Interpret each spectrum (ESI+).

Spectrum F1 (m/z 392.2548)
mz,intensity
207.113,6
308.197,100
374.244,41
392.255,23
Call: C21H34N3O4+; most likely C21H33N3O4 as [M+H]+. No structure assigned. Estimated probability 0.99. RT 718 s.
Annotated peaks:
392.255 = C21H34N3O4+ (precursor)
374.244 = C21H32N3O3+
308.197 = C16H26N3O3+
207.113 = C11H15N2O2+
Candidates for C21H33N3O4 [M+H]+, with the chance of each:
CC(C)(C)C(=O)Nc1cc(NC(=O)C(C)(C)C)c(O)c(NC(=O)C(C)(C)C)c1 (in silico) (0.04)
CC(C)CC(=O)Nc1cc(NC(=O)CC(C)C)c(O)c(NC(=O)CC(C)C)c1 (in silico) (0.04)
CCCCC(=O)Nc1cc(NC(=O)CCCC)c(O)c(NC(=O)CCCC)c1 (in silico) (0.03)
something else (0.89)

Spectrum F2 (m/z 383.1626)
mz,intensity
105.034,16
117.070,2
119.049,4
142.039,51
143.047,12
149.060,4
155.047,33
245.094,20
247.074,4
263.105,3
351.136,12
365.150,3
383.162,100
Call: C24H24NaO3+; most likely C24H24O3 as [M+Na]+. No structure assigned. Estimated probability 0.94. RT 727 s.
Annotated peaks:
383.162 = C24H24NaO3+ (precursor)
365.150 = C24H22NaO2+
351.136 = C23H20NaO2+
263.105 = C16H16NaO2+
247.074 = C15H12NaO2+
245.094 = C16H14NaO+
155.047 = C9H8NaO+
149.060 = C9H9O2+
143.047 = C8H8NaO+
142.039 = C8H7NaO+•
119.049 = C8H7O+
117.070 = C9H9+
105.034 = C7H5O+

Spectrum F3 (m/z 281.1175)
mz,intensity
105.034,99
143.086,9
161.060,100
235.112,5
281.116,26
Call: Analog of Dalosirvat (O=C(CCC(=O)c1ccc2c(c1)OCCO2)c1ccccc1); mass difference -15.9949, -O. (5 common, 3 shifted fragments) Formula C18H16O3, [M+H]+. Reads as one oxygen fewer (a deoxy form). The scaffold is a hypothesis. RT 740 s.
Annotated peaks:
281.116 = C18H17O3+ (precursor)
235.112 = C17H15O+
161.060 = C10H9O2+
105.034 = C7H5O+

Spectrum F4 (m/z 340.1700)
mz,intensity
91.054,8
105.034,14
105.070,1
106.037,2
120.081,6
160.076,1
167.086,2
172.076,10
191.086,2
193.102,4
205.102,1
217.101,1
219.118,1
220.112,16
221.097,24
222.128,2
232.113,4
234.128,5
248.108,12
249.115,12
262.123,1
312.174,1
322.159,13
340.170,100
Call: The ion is C24H22NO+. Estimated probability 0.92. RT 746 s.
Annotated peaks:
340.170 = C24H22NO+ (precursor)
322.159 = C24H20N+
312.174 = C23H22N+
262.123 = C18H16NO+
249.115 = C17H15NO+•
248.108 = C17H14NO+
234.128 = C17H16N+
232.113 = C17H14N+
222.128 = C16H16N+
221.097 = C16H13O+
220.112 = C16H14N+
219.118 = C17H15+
217.101 = C17H13+
205.102 = C16H13+
193.102 = C15H13+
191.086 = C15H11+
172.076 = C11H10NO+
167.086 = C13H11+
160.076 = C10H10NO+
120.081 = C8H10N+
105.070 = C8H9+
105.034 = C7H5O+
91.054 = C7H7+

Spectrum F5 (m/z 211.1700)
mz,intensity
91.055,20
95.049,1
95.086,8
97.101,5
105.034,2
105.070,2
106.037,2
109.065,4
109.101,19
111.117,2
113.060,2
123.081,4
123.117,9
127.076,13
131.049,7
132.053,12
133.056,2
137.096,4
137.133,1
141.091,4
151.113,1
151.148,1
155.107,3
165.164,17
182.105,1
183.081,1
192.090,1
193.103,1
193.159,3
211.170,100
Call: C13H23O2+; most likely C13H22O2 as [M+H]+. No structure assigned. Estimated probability 0.94. RT 752 s.
Annotated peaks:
211.170 = C13H23O2+ (precursor)
193.159 = C13H21O+
165.164 = C12H21+
155.107 = C9H15O2+
151.148 = C11H19+
151.113 = C10H15O+
141.091 = C8H13O2+
137.133 = C10H17+
137.096 = C9H13O+
127.076 = C7H11O2+
123.117 = C9H15+
123.081 = C8H11O+
113.060 = C6H9O2+
111.117 = C8H15+
109.101 = C8H13+
109.065 = C7H9O+
105.070 = C8H9+
97.101 = C7H13+
95.086 = C7H11+
95.049 = C6H7O+
91.055 = C7H7+
Candidates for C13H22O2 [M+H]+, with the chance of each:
2-heptyl-3,4-dimethyl-2H-furan-5-one, CCCCCCCC1OC(=O)C(C)=C1C (0.18)
5-methyl-3-(5-methylheptyl)furan-2(5H)-one, CCC(C)CCCCC1=CC(C)OC1=O (0.07)
something else (0.75)

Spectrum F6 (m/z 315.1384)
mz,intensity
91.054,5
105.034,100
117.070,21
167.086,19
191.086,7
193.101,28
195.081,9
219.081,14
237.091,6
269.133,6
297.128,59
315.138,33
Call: C22H19O2+; most likely C22H18O2 as [M+H]+. No structure assigned. Estimated probability 0.86. RT 765 s.
Annotated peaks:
315.138 = C22H19O2+ (precursor)
297.128 = C22H17O+
269.133 = C21H17+
237.091 = C16H13O2+
219.081 = C16H11O+
195.081 = C14H11O+
193.101 = C15H13+
191.086 = C15H11+
167.086 = C13H11+
117.070 = C9H9+
105.034 = C7H5O+
91.054 = C7H7+
Candidates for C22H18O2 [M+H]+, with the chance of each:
1,2,4-triphenylbutane-1,4-dione, O=C(CC(C(=O)c1ccccc1)c1ccccc1)c1ccccc1 (0.46)
something else (0.54)

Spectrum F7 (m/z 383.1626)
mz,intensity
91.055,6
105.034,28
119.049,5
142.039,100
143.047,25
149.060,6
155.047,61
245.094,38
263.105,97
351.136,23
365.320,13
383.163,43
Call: C24H24NaO3+; most likely C24H24O3 as [M+Na]+. No structure assigned. Estimated probability 0.93. RT 786 s.
Annotated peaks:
383.163 = C24H24NaO3+ (precursor)
351.136 = C23H20NaO2+
263.105 = C16H16NaO2+
245.094 = C16H14NaO+
155.047 = C9H8NaO+
149.060 = C9H9O2+
143.047 = C8H8NaO+
142.039 = C8H7NaO+•
119.049 = C8H7O+
105.034 = C7H5O+
91.055 = C7H7+

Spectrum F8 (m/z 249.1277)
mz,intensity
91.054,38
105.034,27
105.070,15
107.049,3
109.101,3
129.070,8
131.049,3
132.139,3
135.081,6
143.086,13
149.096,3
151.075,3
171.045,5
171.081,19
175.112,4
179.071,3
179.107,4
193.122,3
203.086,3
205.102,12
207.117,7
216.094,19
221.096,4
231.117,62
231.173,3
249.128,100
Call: The ion is C18H17O+. Estimated probability 1.00. RT 788 s.
Annotated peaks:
249.128 = C18H17O+ (precursor)
231.117 = C18H15+
221.096 = C16H13O+
216.094 = C17H12+•
207.117 = C16H15+
205.102 = C16H13+
203.086 = C16H11+
171.081 = C12H11O+
149.096 = C10H13O+
143.086 = C11H11+
135.081 = C9H11O+
131.049 = C9H7O+
129.070 = C10H9+
107.049 = C7H7O+
105.070 = C8H9+
105.034 = C7H5O+
91.054 = C7H7+

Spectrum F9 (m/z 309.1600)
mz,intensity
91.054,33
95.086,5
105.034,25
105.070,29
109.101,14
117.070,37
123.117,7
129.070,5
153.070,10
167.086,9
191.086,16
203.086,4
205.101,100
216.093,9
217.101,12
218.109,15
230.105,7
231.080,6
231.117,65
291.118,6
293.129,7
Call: Formula C19H20N2O2 ([M+H]+), rings plus double bonds: 11. No structure assigned. RT 838 s.
Annotated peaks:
293.129 = C18H17N2O2+
231.117 = C18H15+
231.080 = C17H11O+
218.109 = C17H14+•
217.101 = C17H13+
205.101 = C16H13+
203.086 = C16H11+
191.086 = C15H11+
167.086 = C13H11+
153.070 = C12H9+
129.070 = C10H9+
123.117 = C9H15+
117.070 = C9H9+
109.101 = C8H13+
105.070 = C8H9+
105.034 = C7H5O+
95.086 = C7H11+
91.054 = C7H7+

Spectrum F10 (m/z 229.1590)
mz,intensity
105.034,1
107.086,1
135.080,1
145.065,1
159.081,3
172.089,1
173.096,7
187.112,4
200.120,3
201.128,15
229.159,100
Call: The ion is C16H21O+. Estimated probability 0.99. RT 847 s.
Annotated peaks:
229.159 = C16H21O+ (precursor)
201.128 = C14H17O+
200.120 = C14H16O+•
187.112 = C13H15O+
173.096 = C12H13O+
159.081 = C11H11O+
145.065 = C10H9O+
135.080 = C9H11O+
107.086 = C8H11+
105.034 = C7H5O+

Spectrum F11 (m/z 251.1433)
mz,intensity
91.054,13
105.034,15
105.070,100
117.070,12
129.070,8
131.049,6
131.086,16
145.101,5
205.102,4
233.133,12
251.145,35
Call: The ion is C18H19O+. Estimated probability 1.00. RT 853 s.
Annotated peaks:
251.145 = C18H19O+ (precursor)
233.133 = C18H17+
205.102 = C16H13+
145.101 = C11H13+
131.086 = C10H11+
131.049 = C9H7O+
129.070 = C10H9+
117.070 = C9H9+
105.070 = C8H9+
105.034 = C7H5O+
91.054 = C7H7+
Candidates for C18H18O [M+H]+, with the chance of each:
1,5-diphenylhex-1-en-3-one, CC(CC(=O)C=Cc1ccccc1)c1ccccc1 (0.13)
1-(7-bicyclo[4.2.0]octa-1,3,5-trienyl)-3-phenylbutan-2-one, CC(C(=O)CC1Cc2ccccc21)c1ccccc1 (0.06)
something else (0.81)

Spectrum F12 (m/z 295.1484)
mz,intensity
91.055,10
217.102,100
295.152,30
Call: Tentative composition C23H19+. Estimated probability 0.77. RT 870 s.
Annotated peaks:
295.152 = C23H19+ (precursor)
217.102 = C17H13+
91.055 = C7H7+

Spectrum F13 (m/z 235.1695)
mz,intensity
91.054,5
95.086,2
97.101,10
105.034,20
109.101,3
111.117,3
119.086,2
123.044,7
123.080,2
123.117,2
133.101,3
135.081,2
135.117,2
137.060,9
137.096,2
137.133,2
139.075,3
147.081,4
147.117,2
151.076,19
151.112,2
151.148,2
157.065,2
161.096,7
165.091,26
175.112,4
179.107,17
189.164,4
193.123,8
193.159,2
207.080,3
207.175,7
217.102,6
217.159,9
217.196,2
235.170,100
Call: The ion is C15H23O2+. Estimated probability 1.00. RT 901 s.
Annotated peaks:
235.170 = C15H23O2+ (precursor)
217.159 = C15H21O+
207.175 = C14H23O+
193.159 = C13H21O+
193.123 = C12H17O2+
189.164 = C14H21+
179.107 = C11H15O2+
175.112 = C12H15O+
165.091 = C10H13O2+
161.096 = C11H13O+
151.148 = C11H19+
151.112 = C10H15O+
151.076 = C9H11O2+
147.117 = C11H15+
147.081 = C10H11O+
139.075 = C8H11O2+
137.133 = C10H17+
137.096 = C9H13O+
137.060 = C8H9O2+
135.117 = C10H15+
135.081 = C9H11O+
133.101 = C10H13+
123.117 = C9H15+
123.080 = C8H11O+
123.044 = C7H7O2+
119.086 = C9H11+
111.117 = C8H15+
109.101 = C8H13+
105.034 = C7H5O+
97.101 = C7H13+
95.086 = C7H11+
91.054 = C7H7+

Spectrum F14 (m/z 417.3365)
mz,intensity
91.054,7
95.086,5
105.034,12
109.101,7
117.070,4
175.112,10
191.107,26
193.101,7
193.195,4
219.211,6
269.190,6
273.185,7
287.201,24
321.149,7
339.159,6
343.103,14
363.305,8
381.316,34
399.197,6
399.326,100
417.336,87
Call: The ion is C27H45O3+. Estimated probability 1.00. RT 904 s.
Annotated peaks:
417.336 = C27H45O3+ (precursor)
399.326 = C27H43O2+
381.316 = C27H41O+
363.305 = C27H39+
287.201 = C19H27O2+
273.185 = C18H25O2+
219.211 = C16H27+
193.195 = C14H25+
193.101 = C15H13+
191.107 = C12H15O2+
175.112 = C12H15O+
117.070 = C9H9+
109.101 = C8H13+
105.034 = C7H5O+
95.086 = C7H11+
91.054 = C7H7+

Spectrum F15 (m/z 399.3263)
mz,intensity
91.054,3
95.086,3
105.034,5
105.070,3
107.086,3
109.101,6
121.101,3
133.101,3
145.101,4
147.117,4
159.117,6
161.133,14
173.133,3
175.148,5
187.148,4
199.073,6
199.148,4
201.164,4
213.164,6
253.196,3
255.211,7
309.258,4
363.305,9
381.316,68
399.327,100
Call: The ion is C27H43O2+. Likely class: Steroids and steroid derivatives. Estimated probability 0.99. RT 910 s.
Annotated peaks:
399.327 = C27H43O2+ (precursor)
381.316 = C27H41O+
363.305 = C27H39+
309.258 = C23H33+
255.211 = C19H27+
253.196 = C19H25+
213.164 = C16H21+
201.164 = C15H21+
199.148 = C15H19+
187.148 = C14H19+
175.148 = C13H19+
173.133 = C13H17+
161.133 = C12H17+
159.117 = C12H15+
147.117 = C11H15+
145.101 = C11H13+
133.101 = C10H13+
121.101 = C9H13+
109.101 = C8H13+
107.086 = C8H11+
105.070 = C8H9+
105.034 = C7H5O+
95.086 = C7H11+
91.054 = C7H7+

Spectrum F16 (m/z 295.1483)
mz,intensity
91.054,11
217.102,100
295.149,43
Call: Tentative composition C23H19+. Estimated probability 0.77. RT 930 s.
Annotated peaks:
295.149 = C23H19+ (precursor)
217.102 = C17H13+
91.054 = C7H7+

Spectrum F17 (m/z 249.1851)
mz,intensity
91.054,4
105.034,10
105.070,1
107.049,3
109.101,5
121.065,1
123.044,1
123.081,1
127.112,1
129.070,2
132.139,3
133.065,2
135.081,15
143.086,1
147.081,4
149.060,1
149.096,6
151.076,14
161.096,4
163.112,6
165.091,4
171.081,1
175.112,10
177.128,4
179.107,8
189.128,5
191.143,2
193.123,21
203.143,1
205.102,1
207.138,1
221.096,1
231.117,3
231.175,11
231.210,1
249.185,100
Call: C16H25O2+; most likely C16H24O2 as [M+H]+. No structure assigned. Estimated probability 0.95. RT 931 s.
Annotated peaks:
249.185 = C16H25O2+ (precursor)
231.175 = C16H23O+
207.138 = C13H19O2+
203.143 = C14H19O+
193.123 = C12H17O2+
191.143 = C13H19O+
189.128 = C13H17O+
179.107 = C11H15O2+
177.128 = C12H17O+
175.112 = C12H15O+
165.091 = C10H13O2+
163.112 = C11H15O+
161.096 = C11H13O+
151.076 = C9H11O2+
149.096 = C10H13O+
149.060 = C9H9O2+
147.081 = C10H11O+
135.081 = C9H11O+
133.065 = C9H9O+
129.070 = C10H9+
127.112 = C8H15O+
123.081 = C8H11O+
123.044 = C7H7O2+
121.065 = C8H9O+
109.101 = C8H13+
107.049 = C7H7O+
105.070 = C8H9+
105.034 = C7H5O+
91.054 = C7H7+

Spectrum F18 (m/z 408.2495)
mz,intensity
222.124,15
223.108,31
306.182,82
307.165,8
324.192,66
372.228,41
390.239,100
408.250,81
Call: Tentative composition C21H34N3O5+. Estimated probability 0.83. RT 941 s.
Annotated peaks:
408.250 = C21H34N3O5+ (precursor)
390.239 = C21H32N3O4+
372.228 = C21H30N3O3+
324.192 = C16H26N3O4+
307.165 = C16H23N2O4+
306.182 = C16H24N3O3+
223.108 = C11H15N2O3+
222.124 = C11H16N3O2+

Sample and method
Sample origin: Homo sapiens
Mass spectrometer: LTQ Orbitrap Velos
Study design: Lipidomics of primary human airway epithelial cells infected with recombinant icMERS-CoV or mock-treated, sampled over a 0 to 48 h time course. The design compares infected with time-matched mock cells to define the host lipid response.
Extract: MPLEx chloroform/methanol, lipid phase
Material: primary human airway epithelial cells
Method: lipidomics, positive mode, LC-MS/MS, LTQ Orbitrap Velos
Treatment: mock infection
Time: 36 h
Title: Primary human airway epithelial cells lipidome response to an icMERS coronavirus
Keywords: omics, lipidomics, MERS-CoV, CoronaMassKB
